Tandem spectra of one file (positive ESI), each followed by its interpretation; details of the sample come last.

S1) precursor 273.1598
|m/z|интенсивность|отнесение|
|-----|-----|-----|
|255.1496|1.000|C16H19N2O+ (H2O lost)|
|273.1602|0.866|precursor|
|240.1259|0.504|C15H16N2O+•|
|226.1103|0.429|C14H14N2O+•|
|227.1190|0.070|C14H15N2O+ (C2H6O lost)|
|225.1025|0.068|C14H13N2O+ (C2H8O lost)|
Identity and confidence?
Likely formula C16H20N2O2 ([M+H]+, ion C16H21N2O2+). Estimated probability 0.96. RT 199 s.

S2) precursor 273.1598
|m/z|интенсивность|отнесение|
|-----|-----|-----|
|273.1599|1.000|precursor|
|138.0913|0.286|C8H12NO+ (C8H9NO lost)|
|159.1170|0.131|C12H15+ (C4H6N2O2 lost)|
|136.0757|0.075|C8H10NO+ (C8H11NO lost)|
|256.1329|0.064|C16H18NO2+ (NH3 lost)|
|135.0803|0.058|C9H11O+ (C7H10N2O lost)|
|228.1383|0.053|C15H18NO+ (CH3NO lost)|
|230.1544|0.043|C15H20NO+ (HNCO lost)|
|152.1069|0.042|C9H14NO+ (C7H7NO lost)|
|171.1170|0.041|C13H15+ (C3H6N2O2 lost)|
|214.1219|0.035|C14H16NO+ (C2H5NO lost)|
|134.0964|0.034|C9H12N+ (C7H9NO2 lost)|
|255.1507|0.034||
|245.1645|0.029|C15H21N2O+ (CO lost)|
Annotation?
Likely formula C16H20N2O2 ([M+H]+, ion C16H21N2O2+). Estimated probability 0.75. RT 244 s.

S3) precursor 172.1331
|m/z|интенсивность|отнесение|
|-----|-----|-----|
|109.1012|1.000|C8H13+ (CH5NO2 lost)|
|155.1066|0.112|C9H15O2+ (NH3 lost)|
|119.0856|0.094|C9H11+ (2 H2O + NH3 lost)|
|95.0855|0.078|C7H11+ (C2H7NO2 lost)|
|148.9770|0.071||
|81.0700|0.070|C6H9+ (C3H9NO2 lost)|
|137.0961|0.065|C9H13O+ (H2O + NH3 lost)|
|111.0805|0.048|C7H11O+ (C2H7NO lost)|
|83.0856|0.041|C6H11+ (C3H7NO2 lost)|
|130.9665|0.041||
|91.0542|0.040|C7H7+ (C2H11NO2 lost)|
What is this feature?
Likely formula C9H14O2 ([M+NH4]+, ion C9H18NO2+). Estimated probability 0.83. RT 252 s.

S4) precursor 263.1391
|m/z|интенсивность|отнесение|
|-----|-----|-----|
|246.1125|1.000|C14H16NO3+ (NH3 lost)|
|263.1396|0.421|precursor|
|218.1177|0.238|C13H16NO2+ (CH3NO lost)|
|189.0913|0.209|C12H13O2+ (C2H6N2O lost)|
|217.0861|0.138|C13H13O3+ (CH6N2 lost)|
|161.0966|0.106|C11H13O+ (C3H6N2O2 lost)|
|147.0804|0.100|C10H11O+ (C4H8N2O2 lost)|
|245.1275|0.087||
|176.1071|0.084|C11H14NO+ (C3H5NO2 lost)|
|204.1025|0.082|C12H14NO2+ (C2H5NO lost)|
|175.1116|0.082|C12H15O+ (C2H4N2O2 lost)|
|190.1225|0.071|C12H16NO+ (C2H3NO2 lost)|
|162.0916|0.052|C10H12NO+ (C4H7NO2 lost)|
|105.0697|0.049|C8H9+ (C6H10N2O3 lost)|
Identity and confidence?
The ion is C14H19N2O3+. Estimated probability 0.98. RT 261 s.

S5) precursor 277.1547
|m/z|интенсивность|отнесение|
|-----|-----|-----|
|277.1550|1.000|precursor|
|232.1334|0.851|C14H18NO2+ (CH3NO lost)|
|204.1385|0.407|C13H18NO+ (C2H3NO2 lost)|
|190.1227|0.268|C12H16NO+ (C3H5NO2 lost)|
|176.1435|0.161|C12H18N+ (C3H3NO3 lost)|
|147.1170|0.107|C11H15+ (C4H6N2O3 lost)|
|161.1325|0.082|C12H17+ (C3H4N2O3 lost)|
|161.0962|0.081|C11H13O+ (C4H8N2O2 lost)|
|162.1278|0.073|C11H16N+ (C4H5NO3 lost)|
|159.1169|0.047|C12H15+ (C3H6N2O3 lost)|
|133.1012|0.046|C10H13+ (C5H8N2O3 lost)|
|162.0912|0.040|C10H12NO+ (C5H9NO2 lost)|
|187.1120|0.040|C13H15O+ (C2H6N2O2 lost)|
|124.0758|0.039|C7H10NO+ (C8H11NO2 lost)|
Best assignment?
The ion is C15H21N2O3+. Estimated probability 1.00. RT 262 s.

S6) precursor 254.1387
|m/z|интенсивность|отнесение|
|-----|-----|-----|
|194.1540|1.000||
|254.1391|0.630|precursor|
|163.1119|0.591|C11H15O+ (C2H5NO3 lost)|
|165.1273|0.437|C11H17O+ (C2H3NO3 lost)|
|236.1286|0.342|C13H18NO3+ (H2O lost)|
|137.0964|0.312|C9H13O+ (C4H7NO3 lost)|
|236.1651|0.303||
|191.1068|0.257|C12H15O2+ (CH5NO2 lost)|
|137.1326|0.249|C10H17+ (C3H3NO4 lost)|
|180.1378|0.214|C11H18NO+ (C2H2O3 lost)|
|135.1174|0.193|C10H15+ (C3H5NO4 lost)|
|107.0856|0.189|C8H11+ (C5H9NO4 lost)|
|109.0649|0.151|C7H9O+ (C6H11NO3 lost)|
|208.1340|0.148|C12H18NO2+ (CH2O2 lost)|
Best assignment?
The ion is C13H20NO4+. Estimated probability 0.99. RT 263 s.

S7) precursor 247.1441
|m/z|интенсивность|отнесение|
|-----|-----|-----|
|230.1177|1.000|C14H16NO2+ (NH3 lost)|
|247.1445|0.351|precursor|
|188.1070|0.349|C12H14NO+ (C2H5NO lost)|
|187.1120|0.238|C13H15O+ (CH4N2O lost)|
|202.1229|0.181|C13H16NO+ (CH3NO lost)|
|173.0961|0.106|C12H13O+ (C2H6N2O lost)|
|184.1124|0.071|C13H14N+ (CH5NO2 lost)|
|159.0806|0.051|C11H11O+ (C3H8N2O lost)|
|185.0960|0.049|C13H13O+ (CH6N2O lost)|
|172.0883|0.041||
Annotation?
The ion is C14H19N2O2+. Estimated probability 0.99. RT 264 s.

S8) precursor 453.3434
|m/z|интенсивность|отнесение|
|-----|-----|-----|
|453.3436|1.000|precursor|
|435.3330|0.963|C24H43N4O3+ (H2O lost)|
|322.2488|0.463|C18H32N3O2+ (C6H13NO2 lost)|
|209.1649|0.453|C12H21N2O+|
|114.0914|0.393|C6H12NO+|
|96.0808|0.207|C6H10N+|
|113.1073|0.110|C6H13N2+|
|226.1913|0.087|C12H24N3O+|
|228.1595|0.073|C12H22NO3+|
|340.2597|0.053|C18H34N3O3+ (C6H11NO lost)|
|227.1749|0.046|C12H23N2O2+|
Annotation?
The ion is C24H45N4O4+. Likely class: Lactams. Estimated probability 0.99. RT 267 s.

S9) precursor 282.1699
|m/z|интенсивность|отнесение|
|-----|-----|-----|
|282.1709|1.000|precursor|
|100.0757|0.657|C5H10NO+ (C10H14O3 lost)|
|183.1016|0.644|C10H15O3+ (C5H9NO lost)|
|123.0804|0.318|C8H11O+ (C7H13NO3 lost)|
|95.0855|0.176|C7H11+ (C8H13NO4 lost)|
|165.0910|0.155|C10H13O2+ (C5H11NO2 lost)|
|265.1552|0.083||
|83.0492|0.047|C5H7O+ (C10H17NO3 lost)|
|264.1602|0.042|C15H22NO3+ (H2O lost)|
|247.1326|0.034|C15H19O3+ (H2O + NH3 lost)|
|201.1271|0.031|C14H17O+ (CH7NO3 lost)|
What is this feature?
The ion is C15H24NO4+. Estimated probability 1.00. RT 270 s.

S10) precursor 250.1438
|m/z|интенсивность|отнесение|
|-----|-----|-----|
|250.1440|1.000|precursor|
|232.1333|0.185|C14H18NO2+ (H2O lost)|
|176.1070|0.177|C11H14NO+ (C3H6O2 lost)|
|138.0550|0.142|C7H8NO2+ (C7H12O lost)|
|110.0603|0.093|C6H8NO+ (C8H12O2 lost)|
|232.1687|0.069||
|204.1749|0.066||
|187.1117|0.064|C13H15O+ (CH5NO2 lost)|
|190.1223|0.061|C12H16NO+ (C2H4O2 lost)|
|204.1379|0.059|C13H18NO+ (CH2O2 lost)|
|98.0965|0.058|C6H12N+ (C8H8O3 lost)|
|124.0761|0.055|C7H10NO+ (C7H10O2 lost)|
|159.1167|0.052|C12H15+ (C2H5NO3 lost)|
|218.1179|0.048|C13H16NO2+ (CH4O lost)|
Best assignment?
The ion is C14H20NO3+. Estimated probability 0.99. RT 275 s.

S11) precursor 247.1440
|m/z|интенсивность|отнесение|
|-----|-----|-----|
|247.1445|1.000|precursor|
|124.0758|0.388|C7H10NO+ (C7H9NO lost)|
|202.1227|0.163|C13H16NO+ (CH3NO lost)|
|138.0914|0.161|C8H12NO+ (C6H7NO lost)|
|230.1175|0.107|C14H16NO2+ (NH3 lost)|
|122.0602|0.105|C7H8NO+ (C7H11NO lost)|
|229.1357|0.096||
|126.0912|0.077|C7H12NO+ (C7H7NO lost)|
|206.1169|0.056|C12H16NO2+ (C2H3N lost)|
|159.1169|0.047|C12H15+ (C2H4N2O2 lost)|
|204.1386|0.046|C13H18NO+ (HNCO lost)|
|187.1116|0.046|C13H15O+ (CH4N2O lost)|
|188.1072|0.043|C12H14NO+ (C2H5NO lost)|
|125.0964|0.041|C8H13O+ (C6H6N2O lost)|
Identity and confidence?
The ion is C14H19N2O2+. Estimated probability 0.99. RT 277 s.

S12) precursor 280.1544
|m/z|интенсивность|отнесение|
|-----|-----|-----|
|280.1546|1.000|precursor|
|262.1438|0.443|C15H20NO3+ (H2O lost)|
|220.0609|0.183||
|263.1244|0.181||
|227.1068|0.117|C15H15O2+ (2 H2O + NH3 lost)|
|203.1064|0.116|C13H15O2+ (C2H7NO2 lost)|
|217.1220|0.110|C14H17O2+ (CH5NO2 lost)|
|245.1170|0.108|C15H17O3+ (H2O + NH3 lost)|
|175.1115|0.101|C12H15O+ (C3H7NO3 lost)|
|219.0567|0.092||
|262.2163|0.091||
|239.1284|0.086|C13H19O4+ (C2H3N lost)|
|109.0646|0.084|C7H9O+ (C8H13NO3 lost)|
|199.1116|0.082|C14H15O+ (CH7NO3 lost)|
Which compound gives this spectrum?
The ion is C15H22NO4+. Estimated probability 0.99. RT 284 s.

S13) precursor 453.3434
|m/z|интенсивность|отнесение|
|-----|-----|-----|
|453.3440|1.000|precursor|
|435.3328|0.361|C24H43N4O3+ (H2O lost)|
|209.1647|0.248|C12H21N2O+|
|100.1119|0.176|C6H14N+|
|210.1490|0.149|C12H20NO2+|
|226.1912|0.141|C12H24N3O+|
|336.2279|0.066|C18H30N3O3+ (C6H15NO lost)|
|182.1536|0.064|C11H20NO+|
|326.2795|0.046|C18H36N3O2+ (C6H9NO2 lost)|
|353.1250|0.044||
|315.9072|0.043||
|214.1906|0.039|C11H24N3O+|
|103.1011|0.035||
Identity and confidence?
The ion is C24H45N4O4+. Estimated probability 1.00. RT 285 s.

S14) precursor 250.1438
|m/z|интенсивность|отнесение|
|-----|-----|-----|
|250.1440|1.000|precursor|
|96.0807|0.531|C6H10N+ (C8H10O3 lost)|
|232.1333|0.290|C14H18NO2+ (H2O lost)|
|204.1379|0.134|C13H18NO+ (CH2O2 lost)|
|232.0688|0.121||
|189.1275|0.086|C13H17O+ (CH3NO2 lost)|
|190.0869|0.083|C11H12NO2+ (C3H8O lost)|
|190.1226|0.077|C12H16NO+ (C2H4O2 lost)|
|187.1118|0.066|C13H15O+ (CH5NO2 lost)|
|110.0965|0.063|C7H12N+ (C7H8O3 lost)|
|145.1011|0.060|C11H13+ (C3H7NO3 lost)|
|105.0698|0.056|C8H9+ (C6H11NO3 lost)|
|173.0957|0.051|C12H13O+ (C2H7NO2 lost)|
|159.1172|0.050|C12H15+ (C2H5NO3 lost)|
Best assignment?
The ion is C14H20NO3+. Estimated probability 1.00. RT 286 s.

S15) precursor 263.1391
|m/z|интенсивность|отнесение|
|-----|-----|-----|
|263.1388|1.000|precursor|
|246.1125|0.255|C14H16NO3+ (NH3 lost)|
|218.1176|0.226|C13H16NO2+ (CH3NO lost)|
|152.0704|0.200|C8H10NO2+ (C6H9NO lost)|
|245.1275|0.171||
|176.1068|0.127|C11H14NO+ (C3H5NO2 lost)|
|157.1013|0.100|C12H13+ (C2H6N2O3 lost)|
|190.1223|0.089|C12H16NO+ (C2H3NO2 lost)|
|175.1119|0.083|C12H15O+ (C2H4N2O2 lost)|
|147.0801|0.082|C10H11O+ (C4H8N2O2 lost)|
|203.1056|0.082||
|161.0960|0.081|C11H13O+ (C3H6N2O2 lost)|
|199.1116|0.080||
|107.0856|0.072|C8H11+ (C6H8N2O3 lost)|
Identity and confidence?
The ion is C14H19N2O3+. Estimated probability 0.96. RT 290 s.

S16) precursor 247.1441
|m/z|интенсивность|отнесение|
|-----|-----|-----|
|124.0758|1.000|C7H10NO+ (C7H9NO lost)|
|247.1451|0.816|precursor|
|126.0913|0.409|C7H12NO+ (C7H7NO lost)|
|110.0601|0.239|C6H8NO+ (C8H11NO lost)|
|230.1180|0.182|C14H16NO2+ (NH3 lost)|
|202.1229|0.167|C13H16NO+ (CH3NO lost)|
|138.0914|0.164|C8H12NO+ (C6H7NO lost)|
|112.0758|0.160|C6H10NO+ (C8H9NO lost)|
|136.0759|0.143|C8H10NO+ (C6H9NO lost)|
|202.0860|0.140|C12H12NO2+ (C2H7N lost)|
|122.0602|0.124|C7H8NO+ (C7H11NO lost)|
|188.0707|0.096|C11H10NO2+ (C3H9N lost)|
|81.0701|0.080|C6H9+ (C8H10N2O2 lost)|
|96.0807|0.080|C6H10N+ (C8H9NO2 lost)|
Which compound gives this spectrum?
The ion is C14H19N2O2+. Estimated probability 0.98. RT 291 s.

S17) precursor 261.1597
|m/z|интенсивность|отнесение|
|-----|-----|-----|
|261.1604|1.000|precursor|
|124.0758|0.651|C7H10NO+ (C8H11NO lost)|
|138.0914|0.207|C8H12NO+ (C7H9NO lost)|
|161.1076|0.093|C10H13N2+ (C5H8O2 lost)|
|220.1338|0.093|C13H18NO2+ (C2H3N lost)|
|201.1278|0.062|C14H17O+ (CH4N2O lost)|
|157.1014|0.057|C12H13+ (C3H8N2O2 lost)|
|243.1472|0.052||
|243.1428|0.052||
|243.1120|0.050||
|216.1027|0.049|C13H14NO2+ (C2H7N lost)|
|173.0963|0.047|C12H13O+ (C3H8N2O lost)|
|145.1013|0.047|C11H13+ (C4H8N2O2 lost)|
|159.0804|0.044|C11H11O+ (C4H10N2O lost)|
Annotation?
The ion is C15H21N2O2+. Estimated probability 0.99. RT 296 s.

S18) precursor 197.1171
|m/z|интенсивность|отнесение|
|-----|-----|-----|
|179.1067|1.000|C11H15O2+ (H2O lost)|
|197.1172|0.851|precursor|
|135.1168|0.639|C10H15+ (CH2O3 lost)|
|133.1012|0.476|C10H13+ (CH2O2 + H2O lost)|
|107.0855|0.452|C8H11+ (C3H6O3 lost)|
|161.0961|0.368|C11H13O+ (2 H2O lost)|
|93.0699|0.137|C7H9+ (C4H8O3 lost)|
|105.0699|0.118|C8H9+ (C3H8O3 lost)|
|109.1012|0.082|C8H13+ (C3H4O3 lost)|
|151.1118|0.074|C10H15O+ (CH2O2 lost)|
|91.0542|0.067|C7H7+ (C4H10O3 lost)|
|137.0961|0.065|C9H13O+ (C2H4O2 lost)|
|119.0855|0.065|C9H11+ (C2H6O3 lost)|
|121.0648|0.049|C8H9O+ (C3H8O2 lost)|
Annotation?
Level 2: Loliolide | C11H16O3 | [M+H]+ | CC1(C)CC(O)CC2(C)OC(=O)C=C12. RT 297 s.

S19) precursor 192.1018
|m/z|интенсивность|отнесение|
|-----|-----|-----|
|192.1019|1.000|precursor|
|174.0914|0.279|C11H12NO+ (H2O lost)|
|164.1070|0.175|C10H14NO+ (CO lost)|
|121.1012|0.055|C9H13+ (C2HNO2 lost)|
|160.0757|0.053|C10H10NO+ (CH4O lost)|
|148.0757|0.045|C9H10NO+ (C2H4O lost)|
|128.0193|0.043||
|136.1121|0.037|C9H14N+ (C2O2 lost)|
|146.0959|0.036|C10H12N+ (CH2O2 lost)|
|136.0757|0.035|C8H10NO+ (C3H4O lost)|
|119.0855|0.033|C9H11+ (C2H3NO2 lost)|
|147.0801|0.029|C10H11O+ (CH3NO lost)|
|120.0810|0.028|C8H10N+ (C3H4O2 lost)|
|108.0809|0.023|C7H10N+ (C4H4O2 lost)|
Annotation?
The ion is C11H14NO2+. Estimated probability 0.99. RT 299 s.

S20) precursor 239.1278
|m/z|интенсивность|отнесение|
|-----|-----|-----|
|221.1170|1.000|C13H17O3+ (H2O lost)|
|239.1261|0.910|precursor|
|107.0856|0.806|C8H11+ (C5H8O4 lost)|
|147.1169|0.605|C11H15+ (C2H4O4 lost)|
|193.1224|0.576|C12H17O2+ (CH2O2 lost)|
|175.1119|0.536|C12H15O+ (CH2O2 + H2O lost)|
|179.1066|0.489|C11H15O2+ (C2H4O2 lost)|
|161.0960|0.437|C11H13O+ (C2H6O3 lost)|
|133.1012|0.393|C10H13+ (C3H6O4 lost)|
|109.1011|0.374||
|203.1064|0.349|C13H15O2+ (2 H2O lost)|
|123.0807|0.284|C8H11O+ (C5H8O3 lost)|
|109.0649|0.281|C7H9O+ (C6H10O3 lost)|
|119.0857|0.247|C9H11+ (C4H8O4 lost)|
What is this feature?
Level 3: related to the [M+H-H2O]+ ion of artemisinin, CC1CCC2C(C)C(=O)OC3OC4(C)CCC1C32OO4, with -C2H2 (-26.0157 Da). That gives C13H19O4+. Treat the relationship as a lead only. RT 305 s.

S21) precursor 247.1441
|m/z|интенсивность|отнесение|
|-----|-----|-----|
|230.1178|1.000|C14H16NO2+ (NH3 lost)|
|202.1227|0.947|C13H16NO+ (CH3NO lost)|
|247.1443|0.939|precursor|
|188.1071|0.654|C12H14NO+ (C2H5NO lost)|
|124.0760|0.189|C7H10NO+ (C7H9NO lost)|
|159.1169|0.159|C12H15+ (C2H4N2O2 lost)|
|174.0912|0.153|C11H12NO+ (C3H7NO lost)|
|206.1176|0.128|C12H16NO2+ (C2H3N lost)|
|187.1119|0.123|C13H15O+ (CH4N2O lost)|
|201.1272|0.117||
|146.0599|0.097|C9H8NO+ (C5H11NO lost)|
|174.1275|0.096|C12H16N+ (C2H3NO2 lost)|
|105.0701|0.091|C8H9+ (C6H10N2O2 lost)|
|202.0863|0.088|C12H12NO2+ (C2H7N lost)|
What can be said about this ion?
The ion is C14H19N2O2+. Estimated probability 0.97. RT 307 s.

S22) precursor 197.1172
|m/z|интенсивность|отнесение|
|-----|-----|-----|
|179.1068|1.000|C11H15O2+ (H2O lost)|
|197.1173|0.697|precursor|
|133.1012|0.472|C10H13+ (CH2O2 + H2O lost)|
|107.0856|0.427|C8H11+ (C3H6O3 lost)|
|135.1168|0.402|C10H15+ (CH2O3 lost)|
|161.0961|0.395|C11H13O+ (2 H2O lost)|
|137.0961|0.281|C9H13O+ (C2H4O2 lost)|
|109.1013|0.192|C8H13+ (C3H4O3 lost)|
|151.1119|0.186|C10H15O+ (CH2O2 lost)|
|93.0699|0.171|C7H9+ (C4H8O3 lost)|
|105.0699|0.162|C8H9+ (C3H8O3 lost)|
|119.0856|0.116|C9H11+ (C2H6O3 lost)|
|109.0647|0.114|C7H9O+ (C4H8O2 lost)|
|95.0492|0.113|C6H7O+ (C5H10O2 lost)|
Best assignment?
C11H16O3, seen as [M+H]+. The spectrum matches Loliolide, CC1(C)CC(O)CC2(C)OC(=O)C=C12 (MSI level 2). RT 308 s.

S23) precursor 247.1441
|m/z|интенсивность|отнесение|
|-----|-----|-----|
|202.1228|1.000|C13H16NO+ (CH3NO lost)|
|247.1461|0.790|precursor|
|230.1174|0.576|C14H16NO2+ (NH3 lost)|
|159.1168|0.283|C12H15+ (C2H4N2O2 lost)|
|187.1117|0.265|C13H15O+ (CH4N2O lost)|
|95.0856|0.226|C7H11+ (C7H8N2O2 lost)|
|145.1011|0.222|C11H13+ (C3H6N2O2 lost)|
|119.0860|0.208|C9H11+ (C5H8N2O2 lost)|
|188.1069|0.208|C12H14NO+ (C2H5NO lost)|
|201.1267|0.197||
|107.0854|0.197|C8H11+ (C6H8N2O2 lost)|
|229.1235|0.195||
|131.0856|0.193|C10H11+ (C4H8N2O2 lost)|
|174.0910|0.189|C11H12NO+ (C3H7NO lost)|
What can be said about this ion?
The ion is C14H19N2O2+. Estimated probability 0.97. RT 313 s.

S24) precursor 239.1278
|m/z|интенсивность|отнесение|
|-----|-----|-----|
|161.0962|1.000|C11H13O+ (C2H6O3 lost)|
|221.1172|0.937|C13H17O3+ (H2O lost)|
|239.1266|0.924|precursor|
|137.0962|0.860|C9H13O+ (C4H6O3 lost)|
|175.1117|0.764|C12H15O+ (CH2O2 + H2O lost)|
|179.1068|0.681|C11H15O2+ (C2H4O2 lost)|
|133.1011|0.675|C10H13+ (C3H6O4 lost)|
|193.1223|0.672|C12H17O2+ (CH2O2 lost)|
|203.1070|0.603|C13H15O2+ (2 H2O lost)|
|107.0855|0.568|C8H11+ (C5H8O4 lost)|
|137.0599|0.493|C8H9O2+ (C5H10O2 lost)|
|121.0648|0.466|C8H9O+ (C5H10O3 lost)|
|95.0856|0.466|C7H11+ (C6H8O4 lost)|
|93.0698|0.448|C7H9+ (C6H10O4 lost)|
Annotation?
Likely formula C13H18O4 ([M+H]+, ion C13H19O4+). Estimated probability 0.89. RT 318 s.

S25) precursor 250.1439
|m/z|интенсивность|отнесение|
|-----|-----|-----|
|250.1441|1.000|precursor|
|208.1332|0.185|C12H18NO2+ (C2H2O lost)|
|137.0598|0.180|C8H9O2+ (C6H11NO lost)|
|180.1384|0.175|C11H18NO+ (C3H2O2 lost)|
|232.1337|0.087|C14H18NO2+ (H2O lost)|
|204.1372|0.050||
|218.0042|0.048||
|191.1071|0.047|C12H15O2+ (C2H5NO lost)|
|190.1234|0.043|C12H16NO+ (C2H4O2 lost)|
|147.1170|0.040|C11H15+ (C3H5NO3 lost)|
|174.0998|0.038||
|145.1014|0.037|C11H13+ (C3H7NO3 lost)|
|119.0856|0.035|C9H11+ (C5H9NO3 lost)|
|105.0701|0.035|C8H9+ (C6H11NO3 lost)|
Annotation?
The ion is C14H20NO3+. Estimated probability 0.99. RT 320 s.

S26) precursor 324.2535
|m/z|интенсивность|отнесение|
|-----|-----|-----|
|324.2536|1.000|precursor|
|256.1911|0.293|C14H26NO3+ (C5H8 lost)|
|196.1335|0.179|C11H18NO2+ (C8H16O lost)|
|254.1750|0.115|C14H24NO3+ (C5H10 lost)|
|238.1807|0.110|C14H24NO2+ (C5H10O lost)|
|307.1530|0.100||
|289.1435|0.098||
|220.2057|0.072|C15H26N+ (C4H8O3 lost)|
|116.0707|0.065|C5H10NO2+|
|180.1751|0.058|C12H22N+ (C7H12O3 lost)|
|261.1486|0.050||
|87.0443|0.043|C4H7O2+|
|243.1378|0.041||
|236.1654|0.036|C14H22NO2+ (C5H12O lost)|
Annotation?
The ion is C19H34NO3+. Estimated probability 0.98. RT 327 s.

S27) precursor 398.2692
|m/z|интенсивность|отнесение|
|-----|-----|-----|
|398.2701|1.000|precursor|
|380.2585|0.139|C25H34NO2+ (H2O lost)|
|290.1744|0.117|C17H24NO3+ (C8H12 lost)|
|246.1853|0.081|C16H24NO+ (C9H12O2 lost)|
|352.2616|0.052||
|84.0808|0.016|C5H10N+|
|336.2717|0.014||
|293.1876|0.011||
|350.0013|0.011||
|77.9340|0.009||
What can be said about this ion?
The ion is C25H36NO3+. Estimated probability 1.00. RT 338 s.

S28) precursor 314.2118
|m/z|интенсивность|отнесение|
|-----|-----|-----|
|314.2118|1.000|precursor|
|215.1671|0.450|C15H21N+•|
|200.1434|0.209|C14H18N+ (C6H10O2 lost)|
|214.1595|0.048|C15H20N+ (C5H8O2 lost)|
|146.0969|0.025|C10H12N+ (C10H16O2 lost)|
|187.1349|0.020||
Best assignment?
Formula only (level 4): C20H27NO2, [M+H]+. RT 391 s.

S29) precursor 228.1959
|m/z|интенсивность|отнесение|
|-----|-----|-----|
|95.0855|1.000|C7H11+ (C6H15NO2 lost)|
|175.1482|0.846|C13H19+ (2 H2O + NH3 lost)|
|109.1012|0.649|C8H13+ (C5H13NO2 lost)|
|81.0700|0.469|C6H9+ (C7H17NO2 lost)|
|83.0856|0.385|C6H11+ (C7H15NO2 lost)|
|133.1011|0.343|C10H13+ (C3H13NO2 lost)|
|119.0856|0.291|C9H11+ (C4H15NO2 lost)|
|97.1012|0.252|C7H13+ (C6H13NO2 lost)|
|193.1588|0.241|C13H21O+ (H2O + NH3 lost)|
|147.1168|0.225|C11H15+ (C2H11NO2 lost)|
|93.0699|0.180|C7H9+ (C6H17NO2 lost)|
|105.0698|0.153|C8H9+ (C5H17NO2 lost)|
|151.1480|0.128|C11H19+ (C2H7NO2 lost)|
|107.0856|0.121|C8H11+ (C5H15NO2 lost)|
Annotation?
The ion is C13H26NO2+. Likely class: Fatty Acyls. Estimated probability 1.00. RT 487 s.

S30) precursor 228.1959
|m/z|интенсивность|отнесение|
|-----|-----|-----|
|95.0855|1.000|C7H11+ (C6H15NO2 lost)|
|175.1482|0.876|C13H19+ (2 H2O + NH3 lost)|
|109.1012|0.630|C8H13+ (C5H13NO2 lost)|
|81.0700|0.448|C6H9+ (C7H17NO2 lost)|
|133.1011|0.343|C10H13+ (C3H13NO2 lost)|
|119.0855|0.320|C9H11+ (C4H15NO2 lost)|
|83.0857|0.315|C6H11+ (C7H15NO2 lost)|
|97.1012|0.277|C7H13+ (C6H13NO2 lost)|
|193.1587|0.273|C13H21O+ (H2O + NH3 lost)|
|147.1169|0.199|C11H15+ (C2H11NO2 lost)|
|93.0699|0.182|C7H9+ (C6H17NO2 lost)|
|105.0699|0.138|C8H9+ (C5H17NO2 lost)|
|151.1481|0.122|C11H19+ (C2H7NO2 lost)|
|137.0961|0.117||
Identity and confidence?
The ion is C13H26NO2+. Estimated probability 1.00. RT 497 s.

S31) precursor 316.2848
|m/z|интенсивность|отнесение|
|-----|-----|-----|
|95.0855|1.000|C7H11+|
|81.0701|0.815|C6H9+|
|245.2266|0.691|C18H29+ (H9NO3 lost)|
|109.1013|0.577|C8H13+|
|263.2379|0.554|C18H31O+ (2 H2O + NH3 lost)|
|97.1013|0.498|C7H13+|
|83.0857|0.497|C6H11+|
|133.1014|0.423|C10H13+ (C8H25NO3 lost)|
|147.1169|0.341|C11H15+ (C7H23NO3 lost)|
|316.2853|0.316|precursor|
|121.1012|0.304|C9H13+ (C9H25NO3 lost)|
|107.0856|0.298|C8H11+|
|161.1327|0.267|C12H17+ (C6H21NO3 lost)|
|123.1168|0.262|C9H15+ (C9H23NO3 lost)|
What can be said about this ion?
The ion is C18H38NO3+. Estimated probability 1.00. RT 563 s.

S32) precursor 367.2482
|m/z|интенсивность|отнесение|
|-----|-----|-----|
|85.1013|1.000|C6H13+|
|247.1699|0.601|C16H23O2+ (C5H12O3 lost)|
|303.2318|0.353|C20H31O2+ (CH2O2 + H2O lost)|
|285.2220|0.240|C20H29O+ (CH6O4 lost)|
|171.1170|0.238|C13H15+ (C8H20O5 lost)|
|159.1171|0.225|C12H15+|
|187.0757|0.209|C12H11O2+ (C9H24O3 lost)|
|173.1331|0.205|C13H17+ (C8H18O5 lost)|
|161.1325|0.165|C12H17+|
|105.0701|0.156|C8H9+|
|181.1224|0.152|C11H17O2+ (C10H18O3 lost)|
|121.1014|0.147|C9H13+|
|107.0857|0.141|C8H11+|
|145.1015|0.119|C11H13+|
Which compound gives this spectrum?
The ion is C21H35O5+. Estimated probability 1.00. RT 580 s.

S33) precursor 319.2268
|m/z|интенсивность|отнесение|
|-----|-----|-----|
|121.1013|1.000|C9H13+ (C11H18O3 lost)|
|151.1120|0.904|C10H15O+ (C10H16O2 lost)|
|135.0806|0.450|C9H11O+ (C11H20O2 lost)|
|301.2166|0.446|C20H29O2+ (H2O lost)|
|319.2272|0.423|precursor|
|109.1013|0.256|C8H13+|
|181.1226|0.235|C11H17O2+ (C9H14O lost)|
|139.1116|0.214|C9H15O+ (C11H16O2 lost)|
|259.2063|0.197|C18H27O+ (C2H4O2 lost)|
|81.0700|0.193|C6H9+|
|123.1172|0.191|C9H15+ (C11H16O3 lost)|
|301.1805|0.189||
|137.0962|0.170|C9H13O+ (C11H18O2 lost)|
|95.0855|0.157|C7H11+|
Best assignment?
The ion is C20H31O3+. Estimated probability 1.00. RT 593 s.

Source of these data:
Source given for the study: environmental samples
Mass spectrometer: Q Exactive
Run details: extract: solid phase extraction (PPL), methanol; method: C18 reverse phase, Q Exactive, positive ESI; setting: oxycline; material: dissolved organic matter from seawater (PPL extract)
Title: Lab ETNP 2017 and 2018
Accession: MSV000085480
